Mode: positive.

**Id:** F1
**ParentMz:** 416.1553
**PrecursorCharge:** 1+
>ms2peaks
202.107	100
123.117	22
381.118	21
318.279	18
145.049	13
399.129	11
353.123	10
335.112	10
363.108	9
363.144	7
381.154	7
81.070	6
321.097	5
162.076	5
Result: The ion is C18H26NO10+. (p = 0.99). RT = 3.5 min.
Peak assignments: 399.129 = C18H23O10+ (NH3 lost) | 381.118 = C18H21O9+ (H2O + NH3 lost) | 363.108 = C18H19O8+ (2 H2O + NH3 lost) | 353.123 = C17H21O8+ (CH5NO2 lost) | 335.112 = C17H19O7+ (CH7NO3 lost) | 321.097 = C16H17O7+ (C2H9NO3 lost) | 202.107 = C9H16NO4+ | 162.076 = C6H12NO4+ | 145.049 = C6H9O4+ | 123.117 = C9H15+ | 81.070 = C6H9+

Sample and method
Instrument: Orbitrap Fusion Lumos
Material: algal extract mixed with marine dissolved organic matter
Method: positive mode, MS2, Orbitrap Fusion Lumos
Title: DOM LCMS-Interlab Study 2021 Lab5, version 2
